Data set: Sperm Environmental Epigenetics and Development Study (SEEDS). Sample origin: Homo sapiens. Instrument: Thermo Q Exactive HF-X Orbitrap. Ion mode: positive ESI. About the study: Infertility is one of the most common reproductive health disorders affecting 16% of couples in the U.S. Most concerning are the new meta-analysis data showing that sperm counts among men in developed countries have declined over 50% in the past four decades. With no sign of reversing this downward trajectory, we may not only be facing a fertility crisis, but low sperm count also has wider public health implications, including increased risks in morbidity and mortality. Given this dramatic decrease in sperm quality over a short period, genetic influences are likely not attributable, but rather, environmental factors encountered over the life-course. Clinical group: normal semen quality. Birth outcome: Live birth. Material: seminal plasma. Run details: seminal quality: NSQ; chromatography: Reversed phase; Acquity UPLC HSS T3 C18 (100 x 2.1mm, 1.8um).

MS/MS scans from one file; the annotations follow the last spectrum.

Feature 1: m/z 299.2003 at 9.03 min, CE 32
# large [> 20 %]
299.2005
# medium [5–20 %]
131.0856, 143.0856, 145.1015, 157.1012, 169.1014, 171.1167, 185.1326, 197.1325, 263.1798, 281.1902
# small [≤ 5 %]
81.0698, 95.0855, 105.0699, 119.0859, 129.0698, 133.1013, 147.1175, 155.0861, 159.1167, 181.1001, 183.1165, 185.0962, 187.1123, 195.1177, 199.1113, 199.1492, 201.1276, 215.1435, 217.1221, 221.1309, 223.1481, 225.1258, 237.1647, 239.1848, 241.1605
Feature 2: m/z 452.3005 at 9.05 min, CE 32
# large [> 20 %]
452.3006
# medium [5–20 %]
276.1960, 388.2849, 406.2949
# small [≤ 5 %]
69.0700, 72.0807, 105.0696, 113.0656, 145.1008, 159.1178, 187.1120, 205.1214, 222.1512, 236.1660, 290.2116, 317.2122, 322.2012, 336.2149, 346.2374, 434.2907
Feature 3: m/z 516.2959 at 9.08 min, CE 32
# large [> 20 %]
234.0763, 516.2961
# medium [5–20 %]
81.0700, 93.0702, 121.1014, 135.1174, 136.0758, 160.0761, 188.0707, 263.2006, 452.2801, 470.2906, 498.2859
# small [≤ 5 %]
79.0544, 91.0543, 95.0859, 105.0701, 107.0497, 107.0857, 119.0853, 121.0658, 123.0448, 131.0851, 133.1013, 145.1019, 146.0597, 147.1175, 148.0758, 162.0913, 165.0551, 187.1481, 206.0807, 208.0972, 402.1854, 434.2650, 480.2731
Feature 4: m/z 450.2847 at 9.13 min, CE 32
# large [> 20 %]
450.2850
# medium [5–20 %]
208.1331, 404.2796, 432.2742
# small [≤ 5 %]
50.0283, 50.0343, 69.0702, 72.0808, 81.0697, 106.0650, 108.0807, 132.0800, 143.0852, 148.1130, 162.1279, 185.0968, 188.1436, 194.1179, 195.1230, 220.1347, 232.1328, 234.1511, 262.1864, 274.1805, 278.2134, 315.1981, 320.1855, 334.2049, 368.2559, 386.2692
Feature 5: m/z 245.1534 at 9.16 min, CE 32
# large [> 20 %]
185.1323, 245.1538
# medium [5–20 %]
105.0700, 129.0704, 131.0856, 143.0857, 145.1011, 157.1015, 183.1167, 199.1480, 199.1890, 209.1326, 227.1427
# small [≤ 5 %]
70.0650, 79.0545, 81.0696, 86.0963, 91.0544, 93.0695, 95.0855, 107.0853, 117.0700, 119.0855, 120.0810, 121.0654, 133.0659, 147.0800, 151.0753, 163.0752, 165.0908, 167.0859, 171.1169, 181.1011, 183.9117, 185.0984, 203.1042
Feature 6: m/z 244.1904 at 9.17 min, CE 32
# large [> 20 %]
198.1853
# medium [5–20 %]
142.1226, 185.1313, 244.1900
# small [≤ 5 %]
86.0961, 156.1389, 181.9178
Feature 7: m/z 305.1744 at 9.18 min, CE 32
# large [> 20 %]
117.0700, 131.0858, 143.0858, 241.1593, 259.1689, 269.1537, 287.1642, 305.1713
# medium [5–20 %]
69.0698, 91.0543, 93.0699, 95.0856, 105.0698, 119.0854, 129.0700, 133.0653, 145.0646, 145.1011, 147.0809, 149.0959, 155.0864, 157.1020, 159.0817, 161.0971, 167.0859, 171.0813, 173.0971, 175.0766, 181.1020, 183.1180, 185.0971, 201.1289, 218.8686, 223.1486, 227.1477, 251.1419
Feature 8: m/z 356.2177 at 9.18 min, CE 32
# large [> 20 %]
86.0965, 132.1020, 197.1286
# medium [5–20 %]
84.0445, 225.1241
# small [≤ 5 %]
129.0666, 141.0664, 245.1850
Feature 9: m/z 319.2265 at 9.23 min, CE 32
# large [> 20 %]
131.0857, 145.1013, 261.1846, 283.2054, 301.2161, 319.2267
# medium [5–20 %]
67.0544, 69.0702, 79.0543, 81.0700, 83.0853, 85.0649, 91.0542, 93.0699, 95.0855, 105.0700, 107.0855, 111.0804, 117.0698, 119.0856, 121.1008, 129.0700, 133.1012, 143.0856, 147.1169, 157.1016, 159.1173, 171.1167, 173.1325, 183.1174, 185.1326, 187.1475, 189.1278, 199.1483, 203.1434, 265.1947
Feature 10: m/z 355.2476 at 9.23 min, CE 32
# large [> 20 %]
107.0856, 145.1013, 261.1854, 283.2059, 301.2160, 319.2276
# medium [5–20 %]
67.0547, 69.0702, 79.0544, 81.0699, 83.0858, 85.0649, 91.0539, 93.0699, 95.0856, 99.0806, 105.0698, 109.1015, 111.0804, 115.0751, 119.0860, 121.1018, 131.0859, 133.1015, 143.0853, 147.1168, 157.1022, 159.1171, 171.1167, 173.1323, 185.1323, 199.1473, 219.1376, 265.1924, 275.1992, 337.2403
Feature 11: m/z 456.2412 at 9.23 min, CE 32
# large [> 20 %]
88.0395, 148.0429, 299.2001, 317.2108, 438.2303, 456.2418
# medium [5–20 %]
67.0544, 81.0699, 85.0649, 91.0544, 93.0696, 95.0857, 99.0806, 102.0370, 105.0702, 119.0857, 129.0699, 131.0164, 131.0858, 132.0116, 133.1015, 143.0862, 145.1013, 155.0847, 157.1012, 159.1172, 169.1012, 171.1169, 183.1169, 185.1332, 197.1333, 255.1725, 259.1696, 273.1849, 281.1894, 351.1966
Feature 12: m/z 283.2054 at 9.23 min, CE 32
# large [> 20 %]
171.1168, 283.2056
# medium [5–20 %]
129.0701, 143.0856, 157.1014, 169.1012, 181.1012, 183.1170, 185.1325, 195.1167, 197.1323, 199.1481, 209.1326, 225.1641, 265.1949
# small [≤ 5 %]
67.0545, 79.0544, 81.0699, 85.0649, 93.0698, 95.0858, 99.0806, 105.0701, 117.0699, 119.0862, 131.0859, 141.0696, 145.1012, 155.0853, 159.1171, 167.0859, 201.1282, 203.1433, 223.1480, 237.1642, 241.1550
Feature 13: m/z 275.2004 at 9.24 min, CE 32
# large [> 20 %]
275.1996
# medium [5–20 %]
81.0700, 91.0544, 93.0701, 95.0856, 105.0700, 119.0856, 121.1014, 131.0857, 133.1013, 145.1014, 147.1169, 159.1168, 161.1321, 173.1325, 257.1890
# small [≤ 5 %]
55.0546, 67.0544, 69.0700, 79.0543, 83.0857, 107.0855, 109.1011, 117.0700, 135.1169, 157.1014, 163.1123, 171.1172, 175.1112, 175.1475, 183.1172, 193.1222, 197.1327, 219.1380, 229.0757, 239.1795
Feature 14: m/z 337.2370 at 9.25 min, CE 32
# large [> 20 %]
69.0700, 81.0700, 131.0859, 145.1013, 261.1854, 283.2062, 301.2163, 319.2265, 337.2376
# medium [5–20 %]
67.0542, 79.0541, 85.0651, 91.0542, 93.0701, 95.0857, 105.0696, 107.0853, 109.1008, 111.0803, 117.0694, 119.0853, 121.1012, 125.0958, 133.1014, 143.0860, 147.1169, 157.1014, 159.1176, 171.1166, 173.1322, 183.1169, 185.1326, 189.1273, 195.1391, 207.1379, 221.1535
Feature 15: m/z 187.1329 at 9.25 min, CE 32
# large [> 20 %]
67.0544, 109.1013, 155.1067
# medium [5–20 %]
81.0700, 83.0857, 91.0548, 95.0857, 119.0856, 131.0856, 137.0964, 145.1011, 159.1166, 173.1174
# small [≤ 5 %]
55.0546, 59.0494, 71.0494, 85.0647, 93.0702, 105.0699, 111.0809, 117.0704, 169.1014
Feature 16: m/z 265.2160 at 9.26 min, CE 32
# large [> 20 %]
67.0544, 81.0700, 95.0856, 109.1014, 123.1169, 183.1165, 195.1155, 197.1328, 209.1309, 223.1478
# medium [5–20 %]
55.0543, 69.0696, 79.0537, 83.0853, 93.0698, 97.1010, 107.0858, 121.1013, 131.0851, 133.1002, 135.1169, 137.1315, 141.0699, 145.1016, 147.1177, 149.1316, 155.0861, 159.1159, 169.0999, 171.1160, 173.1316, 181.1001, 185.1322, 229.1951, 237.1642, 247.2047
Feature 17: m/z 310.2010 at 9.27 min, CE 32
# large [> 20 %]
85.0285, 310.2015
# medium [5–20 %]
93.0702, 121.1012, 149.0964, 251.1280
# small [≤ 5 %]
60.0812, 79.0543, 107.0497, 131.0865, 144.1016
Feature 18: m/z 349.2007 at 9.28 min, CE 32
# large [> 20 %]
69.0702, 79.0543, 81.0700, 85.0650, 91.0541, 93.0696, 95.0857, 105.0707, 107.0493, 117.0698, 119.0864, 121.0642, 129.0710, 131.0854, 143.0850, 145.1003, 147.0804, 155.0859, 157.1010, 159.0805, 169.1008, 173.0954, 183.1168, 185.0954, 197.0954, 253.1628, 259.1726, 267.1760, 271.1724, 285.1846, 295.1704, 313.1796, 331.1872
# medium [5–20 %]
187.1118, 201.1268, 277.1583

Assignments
1 (299.2003): The ion is C20H27O2+. (p = 1.00).
Fragment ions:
  81.0698 = C6H9+
  95.0855 = C7H11+
  105.0699 = C8H9+
  119.0859 = C9H11+
  129.0698 = C10H9+
  131.0856 = C10H11+
  133.1013 = C10H13+
  143.0856 = C11H11+
  145.1015 = C11H13+
  147.1175 = C11H15+
  155.0861 = C12H11+
  157.1012 = C12H13+
  159.1167 = C12H15+
  169.1014 = C13H13+
  171.1167 = C13H15+
  183.1165 = C14H15+
  185.0962 = C13H13O+
  185.1326 = C14H17+
  187.1123 = C13H15O+
  195.1177 = C15H15+
  197.1325 = C15H17+
  199.1113 = C14H15O+
  199.1492 = C15H19+
  201.1276 = C14H17O+ loss of C6H10O
  215.1435 = C15H19O+ loss of C5H8O
  217.1221 = C14H17O2+ loss of C6H10
  223.1481 = C17H19+ loss of C3H8O2
  237.1647 = C18H21+ loss of C2H6O2
  263.1798 = C20H23+ loss of 2 H2O
  281.1902 = C20H25O+ loss of H2O
  299.2005 = C20H27O2+ (precursor)
2 (452.3005): The ion is C25H42NO6+. (p = 0.99).
Fragment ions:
  69.0700 = C5H9+
  72.0807 = C4H10N+
  105.0696 = C8H9+
  145.1008 = C11H13+
  159.1178 = C12H15+
  187.1120 = C13H15O+
  276.1960 = C17H26NO2+
  290.2116 = C18H28NO2+
  317.2122 = C20H29O3+
  322.2012 = C18H28NO4+
  346.2374 = C21H32NO3+
  388.2849 = C24H38NO3+ loss of CH2O2 + H2O
  406.2949 = C24H40NO4+ loss of CH2O2
  434.2907 = C25H40NO5+ loss of H2O
  452.3006 = C25H42NO6+ (precursor)
3 (516.2959): The ion is C29H42NO7+.
Fragment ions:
  79.0544 = C6H7+
  81.0700 = C6H9+
  91.0543 = C7H7+
  93.0702 = C7H9+
  95.0859 = C7H11+
  105.0701 = C8H9+
  107.0497 = C7H7O+
  107.0857 = C8H11+
  119.0853 = C9H11+
  121.0658 = C8H9O+
  121.1014 = C9H13+
  123.0448 = C7H7O2+
  131.0851 = C10H11+
  133.1013 = C10H13+
  135.1174 = C10H15+
  136.0758 = C8H10NO+
  145.1019 = C11H13+
  146.0597 = C9H8NO+
  147.1175 = C11H15+
  148.0758 = C9H10NO+
  160.0761 = C10H10NO+
  162.0913 = C10H12NO+
  165.0551 = C9H9O3+
  187.1481 = C14H19+
  188.0707 = C11H10NO2+
  206.0807 = C11H12NO3+
  208.0972 = C11H14NO3+
  234.0763 = C12H12NO4+
  263.2006 = C17H27O2+
  434.2650 = C25H38O6+•
  452.2801 = C28H38NO4+ loss of CH2O2 + H2O
  470.2906 = C28H40NO5+ loss of CH2O2
  480.2731 = C29H38NO5+ loss of 2 H2O
  498.2859 = C29H40NO6+ loss of H2O
  516.2961 = C29H42NO7+ (precursor)
4 (450.2847): The ion is C25H40NO6+.
Fragment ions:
  69.0702 = C5H9+
  72.0808 = C4H10N+
  81.0697 = C6H9+
  106.0650 = C7H8N+
  108.0807 = C7H10N+
  132.0800 = C9H10N+
  143.0852 = C11H11+
  148.1130 = C10H14N+
  162.1279 = C11H16N+
  185.0968 = C13H13O+
  188.1436 = C13H18N+
  194.1179 = C11H16NO2+
  208.1331 = C12H18NO2+
  232.1328 = C14H18NO2+
  274.1805 = C17H24NO2+
  320.1855 = C18H26NO4+
  386.2692 = C24H36NO3+ loss of CH2O2 + H2O
  404.2796 = C24H38NO4+ loss of CH2O2
  432.2742 = C25H38NO5+ loss of H2O
  450.2850 = C25H40NO6+ (precursor)
5 (245.1534): The ion is C16H21O2+.
Fragment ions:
  79.0545 = C6H7+
  81.0696 = C6H9+
  91.0544 = C7H7+
  93.0695 = C7H9+
  95.0855 = C7H11+
  105.0700 = C8H9+
  107.0853 = C8H11+
  117.0700 = C9H9+
  119.0855 = C9H11+
  121.0654 = C8H9O+
  129.0704 = C10H9+
  131.0856 = C10H11+
  143.0857 = C11H11+
  145.1011 = C11H13+
  147.0800 = C10H11O+ loss of C6H10O
  157.1015 = C12H13+ loss of C4H8O2
  163.0752 = C10H11O2+ loss of C6H10
  165.0908 = C10H13O2+ loss of C6H8
  167.0859 = C13H11+ loss of C3H10O2
  171.1169 = C13H15+ loss of C3H6O2
  181.1011 = C14H13+ loss of C2H8O2
  183.1167 = C14H15+ loss of C2H6O2
  185.1323 = C14H17+ loss of C2H4O2
  199.1480 = C15H19+ loss of CH2O2
  209.1326 = C16H17+ loss of 2 H2O
  227.1427 = C16H19O+ loss of H2O
  245.1538 = C16H21O2+ (precursor)
6 (244.1904): Ion C13H26NO3+, likely [M+H]+ of C13H25NO3; structure open. Class: Carboxylic acids and derivatives. (p = 0.96).
Fragment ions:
  86.0961 = C5H12N+
  142.1226 = C8H16NO+
  198.1853 = C12H24NO+ loss of CH2O2
  244.1900 = C13H26NO3+ (precursor)
7 (305.1744): The ion is C18H25O4+.
Fragment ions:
  69.0698 = C5H9+
  91.0543 = C7H7+
  93.0699 = C7H9+
  95.0856 = C7H11+
  105.0698 = C8H9+
  117.0700 = C9H9+
  119.0854 = C9H11+
  129.0700 = C10H9+
  131.0858 = C10H11+
  133.0653 = C9H9O+
  143.0858 = C11H11+
  145.0646 = C10H9O+
  145.1011 = C11H13+
  147.0809 = C10H11O+
  149.0959 = C10H13O+
  155.0864 = C12H11+
  157.1020 = C12H13+
  161.0971 = C11H13O+
  167.0859 = C13H11+
  171.0813 = C12H11O+
  173.0971 = C12H13O+
  185.0971 = C13H13O+
  223.1486 = C17H19+ loss of CH6O4
  241.1593 = C17H21O+ loss of CH2O2 + H2O
  259.1689 = C17H23O2+ loss of CH2O2
  269.1537 = C18H21O2+ loss of 2 H2O
  287.1642 = C18H23O3+ loss of H2O
  305.1713 = C18H25O4+ (precursor)
8 (356.2177): The ion is C17H30N3O5+.
Fragment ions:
  84.0445 = C4H6NO+
  86.0965 = C5H12N+
  132.1020 = C6H14NO2+
  197.1286 = C10H17N2O2+
  225.1241 = C11H17N2O3+
9 (319.2265): The ion is C20H31O3+.
Fragment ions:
  67.0544 = C5H7+
  69.0702 = C5H9+
  79.0543 = C6H7+
  81.0700 = C6H9+
  83.0853 = C6H11+
  85.0649 = C5H9O+
  91.0542 = C7H7+
  93.0699 = C7H9+
  95.0855 = C7H11+
  105.0700 = C8H9+
  107.0855 = C8H11+
  111.0804 = C7H11O+
  117.0698 = C9H9+
  119.0856 = C9H11+
  121.1008 = C9H13+
  129.0700 = C10H9+
  131.0857 = C10H11+
  133.1012 = C10H13+
  143.0856 = C11H11+
  145.1013 = C11H13+
  147.1169 = C11H15+
  157.1016 = C12H13+
  159.1173 = C12H15+
  171.1167 = C13H15+
  173.1325 = C13H17+
  185.1326 = C14H17+
  187.1475 = C14H19+
  189.1278 = C13H17O+
  199.1483 = C15H19+
  203.1434 = C14H19O+
  261.1846 = C17H25O2+ loss of C3H6O
  265.1947 = C20H25+ loss of 3 H2O
  283.2054 = C20H27O+ loss of 2 H2O
  301.2161 = C20H29O2+ loss of H2O
  319.2267 = C20H31O3+ (precursor)
10 (355.2476): The ion is C20H35O5+. (p = 1.00).
Fragment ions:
  67.0547 = C5H7+
  69.0702 = C5H9+
  79.0544 = C6H7+
  81.0699 = C6H9+
  83.0858 = C6H11+
  85.0649 = C5H9O+
  91.0539 = C7H7+
  93.0699 = C7H9+
  95.0856 = C7H11+
  99.0806 = C6H11O+
  105.0698 = C8H9+
  107.0856 = C8H11+
  109.1015 = C8H13+
  111.0804 = C7H11O+
  115.0751 = C6H11O2+
  119.0860 = C9H11+
  121.1018 = C9H13+
  131.0859 = C10H11+
  133.1015 = C10H13+
  143.0853 = C11H11+
  145.1013 = C11H13+
  147.1168 = C11H15+
  157.1022 = C12H13+
  159.1171 = C12H15+
  171.1167 = C13H15+
  173.1323 = C13H17+
  185.1323 = C14H17+
  261.1854 = C17H25O2+ loss of C3H10O3
  283.2059 = C20H27O+ loss of H8O4
  301.2160 = C20H29O2+ loss of 3 H2O
  319.2276 = C20H31O3+ loss of 2 H2O
Ranked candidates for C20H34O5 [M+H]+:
  CC1CCC2(CO)C(C(=O)O)=CCCC2C1(C)CCC(CO)CCO 0.06
  dinoprost, CCCCCC(O)C=CC1C(O)CC(O)C1CC=CCCCC(=O)O 0.05
  other 0.89
11 (456.2412): The ion is C23H38NO6S+. (p = 0.99).
Fragment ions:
  67.0544 = C5H7+
  81.0699 = C6H9+
  85.0649 = C5H9O+
  88.0395 = C3H6NO2+
  91.0544 = C7H7+
  93.0696 = C7H9+
  95.0857 = C7H11+
  99.0806 = C6H11O+
  102.0370 = C4H8NS+
  105.0702 = C8H9+
  119.0857 = C9H11+
  129.0699 = C10H9+
  131.0164 = C5H7O2S+
  131.0858 = C10H11+
  132.0116 = C4H6NO2S+
  133.1015 = C10H13+
  143.0862 = C11H11+
  145.1013 = C11H13+
  148.0429 = C5H10NO2S+
  155.0847 = C12H11+
  157.1012 = C12H13+
  159.1172 = C12H15+
  169.1012 = C13H13+
  171.1169 = C13H15+
  183.1169 = C14H15+
  185.1332 = C14H17+
  197.1333 = C15H17+
  259.1696 = C17H23O2+
  273.1849 = C18H25O2+
  281.1894 = C20H25O+
  299.2001 = C20H27O2+
  317.2108 = C20H29O3+
  351.1966 = C23H27O3+
  438.2303 = C23H36NO5S+ loss of H2O
  456.2418 = C23H38NO6S+ (precursor)
12 (283.2054): The ion is C20H27O+.
Fragment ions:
  67.0545 = C5H7+
  79.0544 = C6H7+
  81.0699 = C6H9+
  85.0649 = C5H9O+
  93.0698 = C7H9+
  95.0858 = C7H11+
  99.0806 = C6H11O+
  105.0701 = C8H9+
  117.0699 = C9H9+
  119.0862 = C9H11+
  129.0701 = C10H9+
  131.0859 = C10H11+
  141.0696 = C11H9+
  143.0856 = C11H11+
  145.1012 = C11H13+
  155.0853 = C12H11+
  157.1014 = C12H13+
  159.1171 = C12H15+
  167.0859 = C13H11+
  169.1012 = C13H13+
  171.1168 = C13H15+
  181.1012 = C14H13+
  183.1170 = C14H15+
  185.1325 = C14H17+ loss of C6H10O
  195.1167 = C15H15+ loss of C5H12O
  197.1323 = C15H17+ loss of C5H10O
  199.1481 = C15H19+ loss of C5H8O
  201.1282 = C14H17O+ loss of C6H10
  203.1433 = C14H19O+ loss of C6H8
  209.1326 = C16H17+ loss of C4H10O
  223.1480 = C17H19+ loss of C3H8O
  225.1641 = C17H21+ loss of C3H6O
  237.1642 = C18H21+ loss of C2H6O
  265.1949 = C20H25+ loss of H2O
  283.2056 = C20H27O+ (precursor)
13 (275.2004): The ion is C18H27O2+. Class: Fatty Acyls.
Fragment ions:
  55.0546 = C4H7+
  67.0544 = C5H7+
  69.0700 = C5H9+
  79.0543 = C6H7+
  81.0700 = C6H9+
  83.0857 = C6H11+
  91.0544 = C7H7+
  93.0701 = C7H9+
  95.0856 = C7H11+
  105.0700 = C8H9+
  107.0855 = C8H11+
  109.1011 = C8H13+
  117.0700 = C9H9+
  119.0856 = C9H11+
  121.1014 = C9H13+
  131.0857 = C10H11+
  133.1013 = C10H13+
  135.1169 = C10H15+
  145.1014 = C11H13+
  147.1169 = C11H15+
  157.1014 = C12H13+
  159.1168 = C12H15+
  161.1321 = C12H17+
  163.1123 = C11H15O+
  171.1172 = C13H15+
  173.1325 = C13H17+
  175.1112 = C12H15O+
  175.1475 = C13H19+
  193.1222 = C12H17O2+ loss of C6H10
  197.1327 = C15H17+ loss of C3H10O2
  219.1380 = C14H19O2+ loss of C4H8
  239.1795 = C18H23+ loss of 2 H2O
  275.1996 = C18H27O2+ (precursor)
14 (337.2370): The ion is C20H33O4+. (p = 1.00).
Fragment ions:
  67.0542 = C5H7+
  69.0700 = C5H9+
  79.0541 = C6H7+
  81.0700 = C6H9+
  85.0651 = C5H9O+
  91.0542 = C7H7+
  93.0701 = C7H9+
  95.0857 = C7H11+
  105.0696 = C8H9+
  107.0853 = C8H11+
  109.1008 = C8H13+
  111.0803 = C7H11O+
  117.0694 = C9H9+
  119.0853 = C9H11+
  121.1012 = C9H13+
  125.0958 = C8H13O+
  131.0859 = C10H11+
  133.1014 = C10H13+
  143.0860 = C11H11+
  145.1013 = C11H13+
  147.1169 = C11H15+
  157.1014 = C12H13+
  159.1176 = C12H15+
  171.1166 = C13H15+
  173.1322 = C13H17+
  183.1169 = C14H15+
  185.1326 = C14H17+
  189.1273 = C13H17O+
  207.1379 = C13H19O2+
  221.1535 = C14H21O2+
  261.1854 = C17H25O2+ loss of C3H8O2
  283.2062 = C20H27O+ loss of 3 H2O
  301.2163 = C20H29O2+ loss of 2 H2O
  319.2265 = C20H31O3+ loss of H2O
  337.2376 = C20H33O4+ (precursor)
15 (187.1329): Ion C10H19O3+, likely [M+H]+ of C10H18O3; structure open. (p = 0.98).
Fragment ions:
  67.0544 = C5H7+
  81.0700 = C6H9+
  83.0857 = C6H11+
  91.0548 = C7H7+ loss of C3H12O3
  93.0702 = C7H9+ loss of C3H10O3
  95.0857 = C7H11+ loss of C3H8O3
  109.1013 = C8H13+ loss of C2H6O3
  111.0809 = C7H11O+ loss of C3H8O2
  119.0856 = C9H11+ loss of CH8O3
  137.0964 = C9H13O+ loss of CH6O2
  155.1067 = C9H15O2+ loss of CH4O
  173.1174 = C9H17O3+ loss of CH2
Ranked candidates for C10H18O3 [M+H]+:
  Methyl 9-oxononanoate, COC(=O)CCCCCCCC=O 0.31
  other 0.69
16 (265.2160): The ion is C17H29O2+.
Fragment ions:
  55.0543 = C4H7+
  67.0544 = C5H7+
  69.0696 = C5H9+
  79.0537 = C6H7+
  81.0700 = C6H9+
  83.0853 = C6H11+
  93.0698 = C7H9+
  95.0856 = C7H11+
  97.1010 = C7H13+
  107.0858 = C8H11+
  109.1014 = C8H13+
  121.1013 = C9H13+
  123.1169 = C9H15+
  131.0851 = C10H11+
  135.1169 = C10H15+
  145.1016 = C11H13+
  147.1177 = C11H15+
  149.1316 = C11H17+
  185.1322 = C14H17+ loss of C3H12O2
  229.1951 = C17H25+ loss of 2 H2O
17 (310.2010): [M+H]+ of CAR 10:3, C17H27NO4 (rule-based lipid annotation).
Fragment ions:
  60.0812 = C3H10N+
  79.0543 = C6H7+
  85.0285 = C4H5O2+
  93.0702 = C7H9+
  121.1012 = C9H13+
  149.0964 = C10H13O+
  251.1280 = C14H19O4+ loss of C3H9N
  310.2015 = C17H28NO4+ (precursor)
18 (349.2007): The ion is C20H29O5+.
Fragment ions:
  69.0702 = C5H9+
  79.0543 = C6H7+
  81.0700 = C6H9+
  85.0650 = C5H9O+
  91.0541 = C7H7+
  93.0696 = C7H9+
  95.0857 = C7H11+
  105.0707 = C8H9+
  107.0493 = C7H7O+
  117.0698 = C9H9+
  119.0864 = C9H11+
  121.0642 = C8H9O+
  131.0854 = C10H11+
  143.0850 = C11H11+
  145.1003 = C11H13+
  147.0804 = C10H11O+
  155.0859 = C12H11+
  157.1010 = C12H13+
  159.0805 = C11H11O+
  169.1008 = C13H13+
  173.0954 = C12H13O+
  183.1168 = C14H15+
  185.0954 = C13H13O+
  187.1118 = C13H15O+
  201.1268 = C14H17O+
  277.1583 = C20H21O+ loss of H8O4
  285.1846 = C19H25O2+ loss of CH2O2 + H2O
  295.1704 = C20H23O2+ loss of 3 H2O
  313.1796 = C20H25O3+ loss of 2 H2O
